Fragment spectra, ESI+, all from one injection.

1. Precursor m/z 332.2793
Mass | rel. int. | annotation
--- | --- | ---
279.2317 | 999 | C18H31O2+ (2 H2O + NH3 lost)
95.0860 | 734 | C7H11+
81.0704 | 679 | C6H9+
261.2210 | 571 | C18H29O+ (H9NO3 lost)
109.1016 | 540 | C8H13+
296.2584 | 431 | C18H34NO2+ (2 H2O lost)
121.1012 | 431 | C9H13+
172.1332 | 400 | C9H18NO2+ (C9H20O2 lost)
173.1171 | 344 | C9H17O3+ (C9H21NO lost)
135.1170 | 326 | C10H15+ (C8H23NO4 lost)
93.0703 | 285 | C7H9+
107.0857 | 278 | C8H11+
243.2105 | 278 | C18H27+ (H11NO4 lost)
278.2476 | 211 | C18H32NO+ (3 H2O lost)
Assignment: Ion formula C18H38NO4+; adduct and structure open. RT 4.9 min.

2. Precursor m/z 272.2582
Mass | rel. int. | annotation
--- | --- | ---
254.2478 | 999 | C16H32NO+ (H2O lost)
224.2373 | 154 | C15H30N+ (CH4O2 lost)
236.2373 | 101 | C16H30N+ (2 H2O lost)
95.0860 | 49 | C7H11+ (C9H23NO2 lost)
81.0705 | 48 | C6H9+ (C10H25NO2 lost)
83.0862 | 36 | 
93.0704 | 31 | 
79.0549 | 27 | 
121.1014 | 24 | 
109.1015 | 23 | 
Assignment: Likely formula C16H33NO2 ([M+H]+, ion C16H34NO2+). RT 4.9 min.

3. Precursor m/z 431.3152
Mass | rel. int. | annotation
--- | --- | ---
413.3049 | 999 | C27H41O3+ (H2O lost)
159.1168 | 123 | C12H15+
145.1012 | 113 | C11H13+
213.1639 | 108 | C16H21+
95.0861 | 95 | C7H11+
227.1795 | 90 | C17H23+
241.1949 | 89 | C18H25+ (C9H18O4 lost)
107.0857 | 88 | C8H11+
395.2936 | 87 | 
255.2101 | 87 | C19H27+ (C8H16O4 lost)
147.1168 | 77 | C11H15+
81.0705 | 76 | C6H9+
105.0702 | 72 | C8H9+
199.1481 | 72 | C15H19+
Assignment: Ion formula C27H43O4+; adduct and structure open. RT 5.3 min.

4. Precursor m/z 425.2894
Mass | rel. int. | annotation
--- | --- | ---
353.2478 | 999 | C24H33O2+ (H8O4 lost)
95.0861 | 446 | C7H11+
335.2374 | 406 | C24H31O+ (H10O5 lost)
371.2585 | 386 | C24H35O3+ (3 H2O lost)
149.0959 | 266 | C10H13O+
425.2898 | 234 | precursor
93.0704 | 215 | C7H9+
81.0703 | 194 | C6H9+
343.2648 | 187 | 
407.2811 | 184 | C24H39O5+ (H2O lost)
159.1163 | 175 | C12H15+
109.1017 | 164 | C8H13+
121.1013 | 151 | C9H13+
133.1015 | 148 | C10H13+
Assignment: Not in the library, but it fragments like a known compound (CC(CCC(=O)O)C1CCC2C3C(=O)C(O)C4CC(O)CCC4(C)C3CCC12C) offset by +18.0106 = +H2O. That gives C24H41O6+. Most simply water added: a hydrated form, or a less dehydrated ion of the same compound, position undetermined. The scaffold is a hypothesis. RT 5.3 min.

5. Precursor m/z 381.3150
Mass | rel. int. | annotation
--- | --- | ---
381.3152 | 999 | precursor
145.1010 | 133 | C11H13+
363.3041 | 125 | C27H39+ (H2O lost)
81.0706 | 116 | C6H9+
159.1166 | 115 | C12H15+
109.1012 | 106 | C8H13+
213.1643 | 92 | C16H21+ (C11H20O lost)
253.1953 | 91 | C19H25+ (C8H16O lost)
255.2115 | 79 | C19H27+ (C8H14O lost)
107.0858 | 75 | C8H11+
173.1327 | 73 | C13H17+
105.0700 | 66 | C8H9+
133.1010 | 66 | C10H13+
121.1010 | 64 | C9H13+
Assignment: Ion formula C27H41O+; adduct and structure open. Likely class: Steroids and steroid derivatives. May be an in-source fragment. RT 5.3 min.

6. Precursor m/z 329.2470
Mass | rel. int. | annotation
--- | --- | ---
329.2478 | 999 | precursor
255.2107 | 905 | C19H27+ (C3H6O2 lost)
283.1695 | 740 | 
161.1324 | 659 | C12H17+ (C10H16O2 lost)
81.0705 | 388 | C6H9+
175.1480 | 320 | C13H19+ (C9H14O2 lost)
147.1166 | 304 | C11H15+ (C11H18O2 lost)
173.1324 | 295 | C13H17+ (C9H16O2 lost)
135.1169 | 294 | C10H15+ (C12H18O2 lost)
193.1222 | 291 | C12H17O2+ (C10H16 lost)
237.1642 | 278 | 
119.0857 | 245 | C9H11+
311.2383 | 218 | C22H31O+ (H2O lost)
133.1016 | 204 | C10H13+ (C12H20O2 lost)
Assignment: Ion formula C22H33O2+; adduct and structure open. Likely class: Steroids and steroid derivatives. RT 4.9 min.

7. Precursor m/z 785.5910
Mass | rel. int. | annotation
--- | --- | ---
357.2788 | 999 | C24H37O2+
81.0705 | 155 | C6H9+
161.1325 | 135 | C12H17+
135.1170 | 90 | C10H15+
221.1538 | 85 | C14H21O2+
339.2682 | 73 | C24H35O+
175.1482 | 63 | C13H19+
275.2004 | 56 | C18H27O2+
189.1637 | 46 | C14H21+
215.1794 | 45 | C16H23+
147.1168 | 44 | C11H15+
149.1326 | 40 | 
247.1690 | 34 | 
201.1640 | 33 | 
Assignment: Ion formula C48H81O8+; adduct and structure open. RT 5.3 min.
Chance of each structure for C24H40O4 [2M+H]+: Hyodeoxycholic acid, CC(CCC(=O)O)C1CCC2C3CC(O)C4CC(O)CCC4(C)C3CCC12C 30%; ChenoDeoxyCholic acid, CC(CCC(=O)O)C1CCC2C3C(O)CC4CC(O)CCC4(C)C3CCC12C 12%; CC(CCC(=O)O)C1CCC2C3CCC4CC(O)CCC4(C)C3C(O)CC12C 4%; none of these 54%

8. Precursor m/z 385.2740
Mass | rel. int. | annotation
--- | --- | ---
385.2741 | 999 | precursor
367.2633 | 735 | C25H35O2+ (H2O lost)
149.0962 | 256 | 
145.1014 | 114 | C11H13+
95.0864 | 105 | C7H11+
266.2034 | 88 | C20H26+•
159.1170 | 85 | C12H15+
173.1326 | 84 | C13H17+
211.1478 | 81 | C16H19+ (C9H18O3 lost)
245.1540 | 78 | C16H21O2+ (C9H16O lost)
349.2528 | 78 | C25H33O+ (2 H2O lost)
121.1017 | 77 | C9H13+
109.1016 | 75 | C8H13+
157.1014 | 73 | C12H13+
Assignment: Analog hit: cholic acid | CC(CCC(=O)O)C1CCC2C3C(O)CC4CC(O)CCC4(C)C3CC(O)C12C | [M+H-2H2O]+ | delta +12.0000 | +C. Ion formula C25H37O3+. The link is tentative. RT 5.2 min.

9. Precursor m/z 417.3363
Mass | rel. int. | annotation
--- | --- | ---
381.3152 | 999 | C27H41O+ (2 H2O lost)
399.3257 | 793 | C27H43O2+ (H2O lost)
417.3364 | 278 | precursor
358.2815 | 264 | 
109.1017 | 230 | C8H13+
145.1011 | 218 | C11H13+
159.1168 | 199 | C12H15+
81.0705 | 190 | C6H9+
255.2104 | 189 | C19H27+ (C8H18O3 lost)
107.0859 | 186 | C8H11+
227.1795 | 179 | C17H23+ (C10H22O3 lost)
253.1950 | 158 | 
95.0861 | 157 | C7H11+
213.1636 | 153 | C16H21+
Assignment: Ion formula C27H45O3+; adduct and structure open. RT 5.3 min.

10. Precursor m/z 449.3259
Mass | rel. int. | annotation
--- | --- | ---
413.3054 | 999 | C27H41O3+ (2 H2O lost)
159.1168 | 219 | C12H15+
395.2959 | 212 | C27H39O2+ (3 H2O lost)
431.3167 | 174 | C27H43O4+ (H2O lost)
95.0862 | 172 | C7H11+
145.1014 | 150 | C11H13+
81.0705 | 135 | C6H9+
109.1015 | 128 | C8H13+
213.1631 | 128 | C16H21+
255.2102 | 127 | C19H27+ (C8H18O5 lost)
107.0861 | 117 | C8H11+
199.1475 | 103 | C15H19+
133.1013 | 103 | C10H13+
215.1790 | 98 | C16H23+
Assignment: Ion formula C27H45O5+; adduct and structure open. RT 5.4 min.

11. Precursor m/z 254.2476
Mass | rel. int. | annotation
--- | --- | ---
254.2478 | 999 | precursor
224.2373 | 131 | C15H30N+ (CH2O lost)
236.2374 | 102 | C16H30N+ (H2O lost)
95.0860 | 51 | C7H11+ (C9H21NO lost)
81.0705 | 44 | C6H9+ (C10H23NO lost)
83.0862 | 31 | C6H11+ (C10H21NO lost)
93.0704 | 29 | C7H9+ (C9H23NO lost)
79.0549 | 23 | C6H7+ (C10H25NO lost)
82.0657 | 21 | 
121.1015 | 21 | C9H13+ (C7H19NO lost)
109.1015 | 20 | C8H13+ (C8H19NO lost)
97.1018 | 19 | C7H13+ (C9H19NO lost)
107.0859 | 17 | C8H11+ (C8H21NO lost)
135.1169 | 13 | C10H15+ (C6H17NO lost)
Assignment: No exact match. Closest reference: SPB 17:1;O2 ([M+H-H2O]+ 268.2635), shifted by -14.0157 (-CH2). That gives C16H32NO+. The formula is firmer than the structure. RT 4.9 min.

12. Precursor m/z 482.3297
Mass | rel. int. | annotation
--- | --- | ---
75.0270 | 999 | C3H7S+
428.2985 | 964 | C27H42NOS+ (3 H2O lost)
337.2526 | 422 | C24H33O+ (C3H15NO3S lost)
446.3091 | 372 | C27H44NO2S+ (2 H2O lost)
319.2419 | 255 | C24H31+ (C3H17NO4S lost)
92.0534 | 180 | C3H10NS+
174.0948 | 148 | C8H16NOS+
209.1326 | 142 | C16H17+
213.1637 | 131 | C16H21+
227.1436 | 97 | C16H19O+
227.1792 | 93 | C17H23+
380.2948 | 86 | C26H38NO+ (CH10O3S lost)
199.1484 | 81 | C15H19+
159.1171 | 80 | C12H15+
Assignment: Likely formula C27H47NO4S ([M+H]+, ion C27H48NO4S+). RT 5.2 min.
Chance of each structure for C27H47NO4S [M+H]+: CSCCNC(=O)CCC(C)C1CCC2C3C(O)CC4CC(O)CCC4(C)C3CC(O)C12C 45%; CSCCNC(=O)CCC(C)C1CCC2C3C(O)C(O)C4CC(O)CCC4(C)C3CCC12C 14%; CSCCNC(=O)CCC(C)C1C(O)CC2C3C(O)CC4CC(O)CCC4(C)C3CCC21C (in silico) 3%; none of these 38%

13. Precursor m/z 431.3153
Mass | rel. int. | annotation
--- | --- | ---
413.3052 | 999 | C27H41O3+ (H2O lost)
395.2947 | 331 | C27H39O2+ (2 H2O lost)
159.1168 | 305 | C12H15+
95.0860 | 288 | C7H11+
161.1325 | 230 | C12H17+
173.1328 | 187 | C13H17+
147.1170 | 181 | C11H15+
255.2108 | 171 | C19H27+ (C8H16O4 lost)
145.1012 | 161 | C11H13+
109.1016 | 153 | C8H13+
81.0704 | 139 | C6H9+
241.1953 | 138 | C18H25+ (C9H18O4 lost)
431.3179 | 125 | precursor
133.1013 | 123 | C10H13+
Assignment: Ion formula C27H43O4+; adduct and structure open. RT 4.9 min.

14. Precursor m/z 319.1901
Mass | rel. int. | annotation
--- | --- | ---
165.0911 | 999 | C10H13O2+ (C9H14O2 lost)
301.1800 | 307 | C19H25O3+ (H2O lost)
203.1067 | 260 | C13H15O2+ (C6H12O2 lost)
283.1694 | 242 | C19H23O2+ (2 H2O lost)
149.0962 | 152 | C10H13O+ (C9H14O3 lost)
177.0911 | 120 | C11H13O2+ (C8H14O2 lost)
319.1906 | 117 | precursor
189.0912 | 96 | C12H13O2+ (C7H14O2 lost)
125.0962 | 61 | C8H13O+ (C11H14O3 lost)
273.1495 | 60 | C17H21O3+ (C2H6O lost)
301.2930 | 58 | 
283.2823 | 50 | 
205.1221 | 49 | C13H17O2+ (C6H10O2 lost)
255.1747 | 47 | C18H23O+ (CH2O2 + H2O lost)
Assignment: Ion formula C19H27O4+; adduct and structure open. RT 5.1 min.

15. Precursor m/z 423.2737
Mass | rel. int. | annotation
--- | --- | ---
405.2635 | 999 | C24H37O5+ (H2O lost)
341.2473 | 267 | C23H33O2+ (CH6O4 lost)
351.2317 | 164 | C24H31O2+ (H8O4 lost)
95.0861 | 133 | C7H11+
323.2366 | 127 | C23H31O+ (CH8O5 lost)
93.0704 | 113 | C7H9+
423.2747 | 113 | precursor
145.1013 | 107 | C11H13+
369.2422 | 96 | C24H33O3+ (3 H2O lost)
107.0859 | 84 | C8H11+
147.1168 | 84 | C11H15+
105.0702 | 83 | C8H9+
81.0705 | 81 | C6H9+
159.1171 | 81 | C12H15+
Assignment: Likely formula C24H38O6 ([M+H]+, ion C24H39O6+). RT 5.1 min.

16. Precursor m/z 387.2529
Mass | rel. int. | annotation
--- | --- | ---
369.2424 | 999 | C24H33O3+ (H2O lost)
387.2528 | 236 | precursor
351.2316 | 167 | C24H31O2+ (2 H2O lost)
175.1116 | 102 | C12H15O+
173.0965 | 60 | C12H13O+
333.2211 | 54 | C24H29O+ (3 H2O lost)
149.0962 | 48 | 
95.0864 | 48 | C7H11+
341.2498 | 47 | 
159.1172 | 45 | C12H15+
81.0709 | 42 | C6H9+
145.1018 | 40 | C11H13+
107.0862 | 37 | C8H11+
315.1989 | 36 | 
Assignment: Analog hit: 12-Ketolithocholic acid | CC(CCC(=O)O)C1CCC2C3CCC4CC(O)CCC4(C)C3CC(=O)C12C | [M+H-H2O]+ | delta +13.9793 | +O -H2. That gives C24H35O4+. The link is tentative. RT 5.0 min.

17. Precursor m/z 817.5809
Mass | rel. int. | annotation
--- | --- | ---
355.2632 | 999 | C24H35O2+
373.2737 | 519 | C24H37O3+
337.2524 | 121 | C24H33O+
159.1169 | 114 | C12H15+
391.2843 | 105 | C24H39O4+
161.1326 | 53 | C12H17+
319.2420 | 49 | C24H31+
199.1481 | 44 | C15H19+
213.1636 | 43 | C16H21+
147.1168 | 41 | C11H15+
145.1012 | 39 | 
173.1325 | 38 | 
133.1013 | 37 | 
105.0702 | 36 | 
Assignment: Ion formula C48H81O10+; adduct and structure open. Likely class: Steroids and steroid derivatives. RT 5.0 min.
Chance of each structure for C24H40O5 [2M+H]+: Muricholic acid, CC(CCC(=O)O)C1CCC2C3C(O)C(O)C4CC(O)CCC4(C)C3CCC12C 30%; 3a,4b,7a-trihydroxy-5b-cholanoic acid, CC(CCC(=O)O)C1CCC2C3C(O)CC4C(O)C(O)CCC4(C)C3CCC12C 3%; none of these 67%

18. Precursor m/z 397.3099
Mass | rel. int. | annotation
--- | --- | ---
397.3103 | 999 | precursor
379.2995 | 262 | C27H39O+ (H2O lost)
109.1015 | 169 | C8H13+
159.1174 | 122 | C12H15+
145.1012 | 118 | C11H13+
81.0704 | 104 | C6H9+
253.1954 | 97 | C19H25+ (C8H16O2 lost)
107.0859 | 89 | C8H11+
271.2054 | 85 | C19H27O+ (C8H14O lost)
95.0860 | 84 | C7H11+
161.1325 | 78 | C12H17+
147.1168 | 71 | C11H15+
127.1121 | 69 | C8H15O+
119.0858 | 59 | C9H11+
Assignment: Ion formula C27H41O2+; adduct and structure open. Likely class: Steroids and steroid derivatives. RT 5.3 min.

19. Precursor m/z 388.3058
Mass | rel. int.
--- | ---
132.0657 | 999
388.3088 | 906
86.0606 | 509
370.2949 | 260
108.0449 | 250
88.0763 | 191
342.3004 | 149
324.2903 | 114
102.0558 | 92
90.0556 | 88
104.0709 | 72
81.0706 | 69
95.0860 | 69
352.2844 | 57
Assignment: Not annotated. RT 5.4 min.

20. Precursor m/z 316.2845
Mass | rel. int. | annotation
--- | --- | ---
95.0860 | 999 | C7H11+
81.0705 | 879 | C6H9+
263.2370 | 847 | C18H31O+ (2 H2O + NH3 lost)
245.2262 | 751 | C18H29+ (H9NO3 lost)
97.1016 | 701 | C7H13+
83.0861 | 640 | C6H11+
109.1014 | 639 | C8H13+
280.2632 | 505 | C18H34NO+ (2 H2O lost)
123.1171 | 390 | C9H15+ (C9H23NO3 lost)
133.1013 | 376 | C10H13+ (C8H25NO3 lost)
147.1168 | 346 | C11H15+ (C7H23NO3 lost)
298.2740 | 318 | C18H36NO2+ (H2O lost)
161.1324 | 283 | C12H17+ (C6H21NO3 lost)
299.2584 | 276 | C18H35O3+ (NH3 lost)
Assignment: Ion formula C18H38NO3+; adduct and structure open. RT 5.4 min.

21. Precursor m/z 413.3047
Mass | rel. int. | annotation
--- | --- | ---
413.3066 | 999 | precursor
395.2946 | 386 | C27H39O2+ (H2O lost)
95.0859 | 305 | C7H11+
159.1172 | 279 | C12H15+
255.2106 | 274 | C19H27+ (C8H14O3 lost)
161.1324 | 221 | C12H17+
173.1328 | 217 | C13H17+
81.0705 | 194 | C6H9+
107.0858 | 181 | C8H11+
147.1170 | 160 | C11H15+
133.1012 | 159 | C10H13+
145.1013 | 150 | C11H13+
121.1016 | 149 | C9H13+
241.1955 | 148 | C18H25+ (C9H16O3 lost)
Assignment: Ion formula C27H41O3+; adduct and structure open. Likely class: Steroids and steroid derivatives. RT 4.9 min.

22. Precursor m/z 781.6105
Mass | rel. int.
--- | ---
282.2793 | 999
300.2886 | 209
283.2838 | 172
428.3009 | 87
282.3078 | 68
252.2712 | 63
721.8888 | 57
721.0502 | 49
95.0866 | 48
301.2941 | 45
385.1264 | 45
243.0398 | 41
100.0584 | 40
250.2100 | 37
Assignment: No confident match or formula. RT 5.3 min.

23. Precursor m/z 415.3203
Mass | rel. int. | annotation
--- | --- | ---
415.3210 | 999 | precursor
397.3103 | 876 | C27H41O2+ (H2O lost)
95.0861 | 307 | C7H11+
255.2106 | 271 | C19H27+ (C8H16O3 lost)
161.1326 | 262 | C12H17+
135.1169 | 245 | C10H15+
159.1168 | 228 | C12H15+
147.1169 | 224 | C11H15+
109.1015 | 216 | C8H13+
107.0860 | 188 | C8H11+
121.1015 | 183 | C9H13+
81.0705 | 181 | C6H9+
215.1799 | 168 | C16H23+
379.2999 | 166 | C27H39O+ (2 H2O lost)
Assignment: Ion formula C27H43O3+; adduct and structure open. RT 5.2 min.

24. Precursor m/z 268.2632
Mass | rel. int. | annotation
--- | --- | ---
268.2634 | 999 | precursor
238.2528 | 126 | C16H32N+ (CH2O lost)
250.2527 | 103 | C17H32N+ (H2O lost)
95.0860 | 51 | C7H11+ (C10H23NO lost)
81.0705 | 50 | C6H9+ (C11H25NO lost)
83.0862 | 33 | C6H11+ (C11H23NO lost)
79.0548 | 26 | C6H7+ (C11H27NO lost)
93.0704 | 25 | C7H9+ (C10H25NO lost)
109.1016 | 23 | C8H13+ (C9H21NO lost)
97.1016 | 23 | C7H13+ (C10H21NO lost)
121.1015 | 21 | C9H13+ (C8H21NO lost)
82.0657 | 20 | C5H8N+ (C12H26O lost)
107.0857 | 19 | C8H11+ (C9H23NO lost)
135.1170 | 14 | C10H15+ (C7H19NO lost)
Assignment: Ion formula C17H34NO+; adduct and structure open. RT 5.1 min.

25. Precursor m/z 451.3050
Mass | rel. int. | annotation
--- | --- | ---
355.2632 | 999 | C24H35O2+ (C2H8O4 lost)
159.1168 | 240 | C12H15+
373.2738 | 165 | C24H37O3+ (C2H6O3 lost)
337.2529 | 139 | C24H33O+ (C2H10O5 lost)
161.1325 | 138 | C12H17+
147.1168 | 121 | C11H15+
145.1013 | 96 | C11H13+
173.1326 | 96 | C13H17+
135.1168 | 94 | C10H15+
81.0705 | 89 | C6H9+
319.2424 | 81 | C24H31+ (C2H12O6 lost)
105.0702 | 79 | C8H9+
133.1013 | 77 | C10H13+
95.0860 | 72 | C7H11+
Assignment: Ion formula C26H43O6+; adduct and structure open. RT 5.2 min.

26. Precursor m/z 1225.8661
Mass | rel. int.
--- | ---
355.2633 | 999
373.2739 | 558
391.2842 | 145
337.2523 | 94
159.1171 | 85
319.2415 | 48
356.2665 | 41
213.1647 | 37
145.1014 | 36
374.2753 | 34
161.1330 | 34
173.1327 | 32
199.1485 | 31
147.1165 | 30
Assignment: Unassigned. RT 5.0 min.

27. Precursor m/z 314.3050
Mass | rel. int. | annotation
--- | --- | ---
296.2946 | 999 | C19H38NO+ (H2O lost)
268.0967 | 151 | 
266.2842 | 145 | C18H36N+ (CH4O2 lost)
278.2841 | 121 | C19H36N+ (2 H2O lost)
95.0860 | 108 | C7H11+
279.2317 | 88 | 
81.0706 | 83 | C6H9+
286.1078 | 74 | 
109.1014 | 60 | C8H13+
186.1484 | 50 | C10H20NO2+ (C9H20 lost)
83.0862 | 44 | C6H11+
97.1015 | 38 | 
121.1014 | 36 | 
93.0702 | 36 | 
Assignment: Likely formula C19H39NO2 ([M+H]+, ion C19H40NO2+). RT 5.4 min.

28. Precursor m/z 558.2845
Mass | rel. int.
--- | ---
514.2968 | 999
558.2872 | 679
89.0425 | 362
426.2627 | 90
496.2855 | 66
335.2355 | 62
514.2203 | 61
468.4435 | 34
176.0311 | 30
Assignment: Not annotated. RT 4.9 min.

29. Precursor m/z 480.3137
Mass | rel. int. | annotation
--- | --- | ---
75.0270 | 999 | C3H7S+
335.2367 | 520 | C24H31O+ (C3H15NO3S lost)
462.3030 | 482 | C27H44NO3S+ (H2O lost)
444.2916 | 449 | 
480.3109 | 401 | precursor
317.2260 | 372 | C24H29+ (C3H17NO4S lost)
426.2816 | 315 | C24H42O4S+•
353.2479 | 274 | C24H33O2+ (C3H13NO2S lost)
209.1329 | 245 | C16H17+
92.0534 | 203 | C3H10NS+
227.1428 | 146 | C16H19O+
149.0962 | 143 | C10H13O+
235.1481 | 109 | C18H19+
307.2430 | 91 | 
Assignment: Likely formula C27H45NO4S ([M+H]+, ion C27H46NO4S+). RT 5.0 min.
Chance of each structure for C27H45NO4S [M+H]+: CSCCNC(=O)CCC(C)C1CCC2C3C(O)CC4CC(O)CCC4(C)C3CC(=O)C12C (in silico) 14%; none of these 86%

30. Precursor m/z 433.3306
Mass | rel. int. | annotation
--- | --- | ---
415.3213 | 999 | C27H43O3+ (H2O lost)
397.3125 | 811 | 
161.1323 | 337 | C12H17+
81.0704 | 298 | C6H9+
95.0859 | 295 | C7H11+
355.2627 | 272 | C24H35O2+ (C3H10O2 lost)
133.1017 | 228 | C10H13+
147.1172 | 214 | C11H15+
255.2111 | 192 | C19H27+ (C8H18O4 lost)
145.1018 | 188 | C11H13+
203.1800 | 187 | C15H23+
159.1174 | 183 | C12H15+
379.3024 | 179 | 
109.1018 | 176 | C8H13+
Assignment: Ion formula C27H45O4+; adduct and structure open. RT 5.3 min.

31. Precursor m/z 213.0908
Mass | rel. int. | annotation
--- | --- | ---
213.0910 | 999 | precursor
135.0442 | 902 | C8H7O2+ (C6H6 lost)
107.0495 | 331 | C7H7O+ (C7H6O lost)
167.0859 | 81 | C13H11+ (CH2O2 lost)
91.0548 | 75 | C7H7+ (C7H6O2 lost)
103.0546 | 62 | C8H7+ (C6H6O2 lost)
121.0286 | 55 | C7H5O2+ (C7H8 lost)
195.0805 | 35 | 
143.0854 | 31 | 
109.0289 | 30 | 
177.0699 | 24 | 
185.0962 | 20 | 
88.0764 | 18 | 
Assignment: Ion formula C14H13O2+; adduct and structure open. RT 5.0 min.

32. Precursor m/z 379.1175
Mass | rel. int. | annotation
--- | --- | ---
285.0757 | 999 | C16H13O5+ (C6H6O lost)
183.0289 | 646 | C8H7O5+ (C14H12O lost)
165.0184 | 585 | C8H5O4+
273.0757 | 540 | C15H13O5+ (C7H6O lost)
107.0496 | 193 | C7H7O+
191.0349 | 65 | C10H7O4+ (C12H12O2 lost)
153.0190 | 60 | C7H5O4+
147.0446 | 40 | C9H7O2+
96.0453 | 40 | 
259.0598 | 21 | 
Assignment: Ion formula C22H19O6+; adduct and structure open. Likely class: Diarylheptanoids. RT 5.4 min.

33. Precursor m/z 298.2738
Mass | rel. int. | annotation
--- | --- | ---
81.0705 | 999 | C6H9+
83.0861 | 947 | C6H11+
95.0860 | 926 | C7H11+
97.1017 | 920 | C7H13+
298.2740 | 747 | precursor
263.2369 | 729 | C18H31O+ (H2O + NH3 lost)
245.2270 | 721 | C18H29+ (2 H2O + NH3 lost)
109.1016 | 653 | C8H13+ (C10H23NO2 lost)
111.1170 | 429 | C8H15+ (C10H21NO2 lost)
133.1017 | 366 | C10H13+ (C8H23NO2 lost)
123.1169 | 348 | C9H15+ (C9H21NO2 lost)
155.1435 | 343 | C10H19O+ (C8H17NO lost)
161.1327 | 342 | C12H17+ (C6H19NO2 lost)
281.2482 | 337 | C18H33O2+ (NH3 lost)
Assignment: Ion formula C18H36NO2+; adduct and structure open. RT 5.4 min.
Chance of each structure for C18H35NO2 [M+H]+: CCCCCCCCCC(=O)CCCCCCCC(N)=O (in silico) 17%; 8-(3-octyloxiran-2-yl)octanamide, CCCCCCCCC1OC1CCCCCCCC(N)=O 4%; none of these 79%

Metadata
Organism: Mus musculus
Instrument: Q Exactive
Treatment: normal diet (control)
Time: day 33
Extract: methanol-water (4:1)
Method: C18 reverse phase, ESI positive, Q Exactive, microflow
Health: healthy
Diet phase: returned to normal diet
Material: feces
Data set: 09182020 Mouse diet study microflow
